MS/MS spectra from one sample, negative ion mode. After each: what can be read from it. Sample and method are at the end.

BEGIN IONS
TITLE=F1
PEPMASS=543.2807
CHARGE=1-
59.014 999 C2H3O2-
99.045 942 C5H7O2-
57.034 898 C3H5O-
101.025 330 C4H5O3-
125.025 325 C6H5O3-
61.988 169
71.014 167 C3H3O2-
89.025 142 C3H5O3-
543.274 102
113.025 78 C5H5O3-
399.240 69 C21H35O7-
85.030 58 C4H5O2-
441.250 53 C23H37O8-
143.035 49 C6H7O4-
119.035 46 C4H7O4-
83.014 43 C4H3O2-
73.030 42 C3H5O2-
295.026 40
END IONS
The ion is C27H43O11-. Energy setting: 27.5.

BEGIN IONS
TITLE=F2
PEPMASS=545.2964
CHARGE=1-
309.207 999 C18H29O4-
197.118 948 C11H17O3-
253.093 511 C9H17O8-
291.197 269 C18H27O3-
111.082 194 C7H11O-
59.014 139 C2H3O2-
310.211 133
211.134 127 C12H19O3-
101.025 126 C4H5O3-
71.014 119 C3H3O2-
89.025 100 C3H5O3-
61.988 97
169.124 79 C10H17O2-
198.122 71
191.056 66 C7H11O6-
113.025 65 C5H5O3-
199.134 61 C11H19O3-
161.046 51 C6H9O5-
263.202 41 C17H27O2-
215.071 39
229.087 38
85.030 35
292.199 34
END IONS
The ion is C27H45O11-. Energy setting: 27.5.

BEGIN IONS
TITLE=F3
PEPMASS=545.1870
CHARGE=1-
125.025 999 C6H5O3-
233.082 311 C13H13O4-
545.187 259 precursor
251.092 142 C13H15O5-
149.025 120 C8H5O3-
167.035 92 C8H7O4-
419.119 82 C17H23O12-
57.034 78 C3H5O-
83.014 61 C4H3O2-
126.028 36
139.040 34
151.004 34
89.025 33
END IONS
The ion is C24H33O14-. Energy setting: 27.5.

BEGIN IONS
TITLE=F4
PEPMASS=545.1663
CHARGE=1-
151.004 999
125.025 547 C6H5O3-
381.098 361 C21H17O7-
419.135 309 C21H23O9-
273.077 302 C15H13O5-
107.014 261
399.109 221 C21H19O8-
65.003 209 C4HO-
203.072 202 C12H11O3-
178.999 165
229.087 132 C14H13O3-
152.012 122 C7H4O4-•
174.032 106 C10H6O3-•
83.014 99 C4H3O2-
545.165 93 precursor
165.020 88 C8H5O4-
272.069 87
215.071 84 C13H11O3-
57.034 76 C3H5O-
200.048 75
61.988 73
363.088 67 C21H15O6-
153.020 64 C7H5O4-
175.076 58 C11H11O2-
243.030 56 C13H7O5-
255.066 56 C15H11O4-
246.090 53
284.033 52
END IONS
Likely formula C27H30O12 ([M-H]-, ion C27H29O12-). Class: Flavonoids. Energy setting: 27.5.

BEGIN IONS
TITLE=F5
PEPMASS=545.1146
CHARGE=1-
191.056 999 C7H11O6-
353.088 155 C16H17O9-
85.030 61 C4H5O2-
192.060 52
191.021 37
END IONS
Likely formula C22H26O16 ([M-H]-, ion C22H25O16-). Energy setting: 27.5.

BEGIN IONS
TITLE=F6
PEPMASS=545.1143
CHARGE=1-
191.020 999 C6H7O7-
111.009 932 C5H3O3-
87.009 340 C3H3O3-
85.030 215 C4H5O2-
191.056 138 C7H11O6-
353.088 55 C16H17O9-
203.019 49 C7H7O7-
57.035 48 C3H5O-
129.020 46 C5H5O4-
173.009 38
112.012 35
135.046 35
END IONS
C22H25O16- fits the precursor and fragments; [M-H]- of C22H26O16. Structure not assigned. Energy setting: 27.5.

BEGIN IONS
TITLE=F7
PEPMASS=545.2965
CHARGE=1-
309.207 999 C18H29O4-
197.118 918 C11H17O3-
253.093 497 C9H17O8-
291.197 267 C18H27O3-
111.082 199 C7H11O-
59.014 145 C2H3O2-
101.025 118 C4H5O3-
71.014 115 C3H3O2-
211.134 113 C12H19O3-
310.211 106
89.025 98 C3H5O3-
169.124 69 C10H17O2-
61.988 66
198.122 63
113.025 59 C5H5O3-
199.134 55 C11H19O3-
161.046 54 C6H9O5-
263.201 52 C17H27O2-
191.056 44 C7H11O6-
END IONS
The ion is C27H45O11-. Energy setting: 27.5.

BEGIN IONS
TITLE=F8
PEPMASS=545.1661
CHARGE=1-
151.004 999
178.999 306
381.098 260 C21H17O7-
545.166 212 precursor
107.014 184
393.155 184 C20H25O8-
246.089 183 C14H14O4-•
152.012 130 C7H4O4-•
65.003 129 C4HO-
125.025 122 C6H5O3-
399.108 108 C21H19O8-
284.032 92
61.988 90
247.097 65
59.014 64 C2H3O2-
191.035 63 C10H7O4-
219.103 62 C13H15O3-
83.014 59 C4H3O2-
191.056 56 C7H11O6-
218.095 56
353.103 56 C20H17O6-
273.076 50 C15H13O5-
57.034 47 C3H5O-
419.135 44 C21H23O9-
169.014 42 C7H5O5-
382.101 40
124.017 38
245.082 37
END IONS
Likely formula C27H30O12 ([M-H]-, ion C27H29O12-). Class: Flavonoids. Energy setting: 27.5.

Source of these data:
Species named by the depositors: Hypericum longistylum
Instrument: Q Exactive
Project: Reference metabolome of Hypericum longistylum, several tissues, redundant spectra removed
